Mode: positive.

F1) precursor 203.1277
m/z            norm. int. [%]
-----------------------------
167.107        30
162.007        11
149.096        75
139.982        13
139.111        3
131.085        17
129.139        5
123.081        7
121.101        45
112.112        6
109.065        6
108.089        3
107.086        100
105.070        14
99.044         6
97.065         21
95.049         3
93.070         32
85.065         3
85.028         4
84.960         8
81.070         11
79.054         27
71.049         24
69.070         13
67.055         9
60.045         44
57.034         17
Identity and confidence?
C10H19O4+; most likely C10H18O4 as [M+H]+. No structure assigned. Observed at 154 s.
Fragment ions: 57.034: C3H5O+; 67.055: C5H7+; 69.070: C5H9+; 71.049: C4H7O+; 79.054: C6H7+; 81.070: C6H9+; 93.070: C7H9+; 97.065: C6H9O+; 99.044: C5H7O2+; 105.070: C8H9+ (loss of C2H10O4); 107.086: C8H11+ (loss of C2H8O4); 109.065: C7H9O+ (loss of C3H10O3); 121.101: C9H13+ (loss of CH6O4); 123.081: C8H11O+ (loss of C2H8O3); 131.085: C10H11+ (loss of H8O4); 149.096: C10H13O+ (loss of 3 H2O); 167.107: C10H15O2+ (loss of 2 H2O)

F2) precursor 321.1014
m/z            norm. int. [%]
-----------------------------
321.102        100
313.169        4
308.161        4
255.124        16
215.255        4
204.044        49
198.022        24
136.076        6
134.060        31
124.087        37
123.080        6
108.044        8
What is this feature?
C14H16N4O3S, [M+H]+: N4-Acetylsulfamethazine or an isomer (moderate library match). CC(O)=Nc1ccc(S(=O)(=O)Nc2nc(C)cc(C)n2)cc1. Belongs to Benzenoids > Benzene and substituted derivatives. Observed at 160 s.
Fragment ions: 123.080: C8H11O+; 124.087: C6H10N3+; 134.060: C8H8NO+; 136.076: C8H10NO+; 198.022: C8H8NO3S+; 204.044: C6H10N3O3S+; 255.124: C14H15N4O+ (loss of H2O2S); 321.102: precursor

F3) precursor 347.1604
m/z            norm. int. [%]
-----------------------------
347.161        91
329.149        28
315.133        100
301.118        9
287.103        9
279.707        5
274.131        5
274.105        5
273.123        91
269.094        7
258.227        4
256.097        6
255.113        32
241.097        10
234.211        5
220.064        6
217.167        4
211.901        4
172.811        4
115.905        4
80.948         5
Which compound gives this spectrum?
The ion is C18H23N2O5+. Observed at 160 s.
Fragment ions: 241.097: C14H13N2O2+; 255.113: C15H15N2O2+ (loss of C3H8O3); 256.097: C15H14NO3+ (loss of C3H9NO2); 273.123: C15H17N2O3+ (loss of C3H6O2); 287.103: C15H15N2O4+ (loss of C3H8O); 301.118: C16H17N2O4+ (loss of C2H6O); 315.133: C17H19N2O4+ (loss of CH4O); 329.149: C18H21N2O4+ (loss of H2O); 347.161: precursor

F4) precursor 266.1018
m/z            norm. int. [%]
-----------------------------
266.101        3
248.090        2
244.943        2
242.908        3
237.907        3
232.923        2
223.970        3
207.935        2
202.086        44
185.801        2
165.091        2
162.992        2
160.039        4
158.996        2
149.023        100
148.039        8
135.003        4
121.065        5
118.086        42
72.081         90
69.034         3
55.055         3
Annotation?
C13H16NO5+; most likely C13H15NO5 as [M+H]+. No structure assigned. Observed at 162 s.
Fragment ions: 72.081: C4H10N+; 118.086: C5H12NO2+; 121.065: C8H9O+; 148.039: C8H6NO2+; 149.023: C8H5O3+; 160.039: C9H6NO2+; 202.086: C12H12NO2+ (loss of CH2O2 + H2O); 266.101: precursor
Ranked candidates for C13H15NO5 [M+H]+: 2-(1-carboxybutylcarbamoyl)benzoic acid, CCCC(NC(=O)c1ccccc1C(=O)O)C(=O)O: 18%; 2-[(1-carboxy-2-methylpropyl)carbamoyl]benzoic acid, CC(C)C(NC(=O)c1ccccc1C(=O)O)C(=O)O: 10%; other: 72%

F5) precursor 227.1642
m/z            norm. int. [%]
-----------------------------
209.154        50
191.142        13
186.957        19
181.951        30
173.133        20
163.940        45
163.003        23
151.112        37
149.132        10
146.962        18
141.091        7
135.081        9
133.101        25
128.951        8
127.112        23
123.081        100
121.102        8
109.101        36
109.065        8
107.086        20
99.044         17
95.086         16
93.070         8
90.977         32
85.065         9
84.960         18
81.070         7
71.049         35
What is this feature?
C13H23O3+; most likely C13H22O3 as [M+H]+. No structure assigned. Observed at 164 s.
Fragment ions: 71.049: C4H7O+; 81.070: C6H9+; 85.065: C5H9O+; 93.070: C7H9+; 95.086: C7H11+; 99.044: C5H7O2+; 107.086: C8H11+; 109.065: C7H9O+; 109.101: C8H13+; 121.102: C9H13+; 123.081: C8H11O+; 127.112: C8H15O+; 133.101: C10H13+ (loss of C3H10O3); 141.091: C8H13O2+ (loss of C5H10O); 149.132: C11H17+ (loss of C2H6O3); 151.112: C10H15O+ (loss of C3H8O2); 173.133: C13H17+ (loss of 3 H2O); 191.142: C13H19O+ (loss of 2 H2O); 209.154: C13H21O2+ (loss of H2O)

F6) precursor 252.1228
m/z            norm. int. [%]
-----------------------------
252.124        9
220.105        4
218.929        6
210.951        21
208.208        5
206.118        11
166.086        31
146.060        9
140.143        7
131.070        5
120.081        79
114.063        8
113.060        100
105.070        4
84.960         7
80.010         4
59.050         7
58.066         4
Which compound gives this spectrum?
C13H18NO4+; most likely C13H17NO4 as [M+H]+. No structure assigned. Likely class: Carboxylic acids and derivatives. Observed at 164 s.
Fragment ions: 59.050: C3H7O+; 105.070: C8H9+; 113.060: C6H9O2+; 120.081: C8H10N+; 131.070: C6H11O3+; 146.060: C9H8NO+; 166.086: C9H12NO2+ (loss of C4H6O2); 206.118: C12H16NO2+ (loss of CH2O2); 252.124: precursor
Ranked candidates for C13H17NO4 [M+H]+: CC(CO)C(=O)NC(Cc1ccccc1)C(=O)O: 30%; 2-[[(2S)-2-hydroxybutanoyl]amino]-3-phenylpropanoic acid, CCC(O)C(=O)NC(Cc1ccccc1)C(=O)O (in silico): 5%; other: 65%

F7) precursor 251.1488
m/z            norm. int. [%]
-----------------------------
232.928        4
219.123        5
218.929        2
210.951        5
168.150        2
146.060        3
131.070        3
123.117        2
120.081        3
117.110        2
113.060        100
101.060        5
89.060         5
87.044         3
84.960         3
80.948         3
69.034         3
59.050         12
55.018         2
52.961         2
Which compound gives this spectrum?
C11H23O6+; most likely C11H22O6 as [M+H]+. No structure assigned. Observed at 165 s.
Fragment ions: 59.050: C3H7O+; 89.060: C4H9O2+; 101.060: C5H9O2+; 113.060: C6H9O2+; 219.123: C10H19O5+ (loss of CH4O)

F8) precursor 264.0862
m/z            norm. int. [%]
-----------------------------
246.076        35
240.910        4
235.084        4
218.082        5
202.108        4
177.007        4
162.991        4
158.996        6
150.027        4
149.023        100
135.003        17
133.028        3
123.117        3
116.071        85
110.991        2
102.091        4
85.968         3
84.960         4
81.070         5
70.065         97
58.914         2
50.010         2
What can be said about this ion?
C13H14NO5+; most likely C13H13NO5 as [M+H]+. No structure assigned. Likely class: Carboxylic acids and derivatives. Observed at 165 s.
Fragment ions: 70.065: C4H8N+; 81.070: C6H9+; 116.071: C5H10NO2+; 149.023: C8H5O3+; 218.082: C12H12NO3+ (loss of CH2O2); 246.076: C13H12NO4+ (loss of H2O)
Ranked candidates for C13H13NO5 [M+H]+: O=C(O)c1ccccc1C(=O)N1CCCC1C(=O)O (in silico): 22%; other: 78%

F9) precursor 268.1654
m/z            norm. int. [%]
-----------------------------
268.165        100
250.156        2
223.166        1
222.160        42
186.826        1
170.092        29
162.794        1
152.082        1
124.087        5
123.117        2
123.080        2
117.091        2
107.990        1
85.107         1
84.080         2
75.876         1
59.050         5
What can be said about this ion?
C13H22N3O3+; most likely C13H21N3O3 as [M+H]+. No structure assigned. Likely class: Carboxylic acids and derivatives. Observed at 177 s.
Fragment ions: 59.050: C3H7O+; 84.080: C5H10N+; 117.091: C6H13O2+; 123.117: C9H15+; 124.087: C6H10N3+; 170.092: C7H12N3O2+ (loss of C6H10O); 222.160: C12H20N3O+ (loss of CH2O2); 250.156: C13H20N3O2+ (loss of H2O); 268.165: precursor
Ranked candidates for C13H21N3O3 [M+H]+: CCCCCC(=O)NC(Cc1cncn1C)C(=O)O (in silico): 14%; other: 86%

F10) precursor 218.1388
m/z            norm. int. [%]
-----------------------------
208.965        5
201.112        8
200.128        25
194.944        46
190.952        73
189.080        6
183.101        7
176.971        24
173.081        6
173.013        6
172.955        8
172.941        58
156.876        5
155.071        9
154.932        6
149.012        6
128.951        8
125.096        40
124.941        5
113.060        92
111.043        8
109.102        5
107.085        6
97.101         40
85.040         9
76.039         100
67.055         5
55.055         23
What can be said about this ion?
The ion is C10H20NO4+. Likely class: Carboxylic acids and derivatives. Observed at 180 s.
Fragment ions: 55.055: C4H7+; 67.055: C5H7+; 76.039: C2H6NO2+; 97.101: C7H13+; 107.085: C8H11+; 109.102: C8H13+; 111.043: C6H7O2+; 113.060: C6H9O2+; 125.096: C8H13O+ (loss of C2H7NO3); 155.071: C8H11O3+ (loss of C2H9NO); 173.081: C8H13O4+ (loss of C2H7N); 183.101: C10H15O3+ (loss of H2O + NH3); 200.128: C10H18NO3+ (loss of H2O); 201.112: C10H17O4+ (loss of NH3)

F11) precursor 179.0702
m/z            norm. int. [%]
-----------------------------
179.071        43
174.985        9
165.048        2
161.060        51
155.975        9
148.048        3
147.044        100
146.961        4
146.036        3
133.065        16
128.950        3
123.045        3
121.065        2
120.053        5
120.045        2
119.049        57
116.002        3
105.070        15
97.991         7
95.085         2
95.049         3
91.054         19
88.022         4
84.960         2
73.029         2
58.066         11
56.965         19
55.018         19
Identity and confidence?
[M+H]+, C10H10O3, COc1cc(C=CC=O)ccc1O, Coniferyl aldehyde [level 2]. Class: Phenols. Observed at 186 s.
Fragment ions: 55.018: C3H3O+; 91.054: C7H7+ benzyl/tropylium; 95.049: C6H7O+ (loss of C4H4O2); 95.085: C7H11+ (loss of C3O3); 105.070: C8H9+ (loss of C2H2O3); 119.049: C8H7O+ (loss of C2H4O2); 121.065: C8H9O+ (loss of C2H2O2); 123.045: C7H7O2+ (piece *c1ccc(O)c(OC)c1); 133.065: C9H9O+ (loss of CH2O2); 147.044: C9H7O2+ coumaroyl acylium; 161.060: C10H9O2+ (loss of H2O); 179.071: precursor

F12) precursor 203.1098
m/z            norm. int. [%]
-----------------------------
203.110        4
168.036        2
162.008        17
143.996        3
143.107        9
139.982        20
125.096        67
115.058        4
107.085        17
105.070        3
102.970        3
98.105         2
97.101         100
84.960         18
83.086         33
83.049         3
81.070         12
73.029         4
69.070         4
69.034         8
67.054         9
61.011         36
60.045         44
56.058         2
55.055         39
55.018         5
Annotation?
The ion is C10H19O2S+. Observed at 197 s.
Fragment ions: 55.018: C3H3O+; 55.055: C4H7+; 61.011: C2H5S+; 67.054: C5H7+; 69.034: C4H5O+; 73.029: C3H5O2+; 81.070: C6H9+; 83.086: C6H11+; 97.101: C7H13+; 107.085: C8H11+ (loss of C2H8O2S); 125.096: C8H13O+ (loss of C2H6OS); 143.107: C8H15O2+ (loss of C2H4S); 203.110: precursor
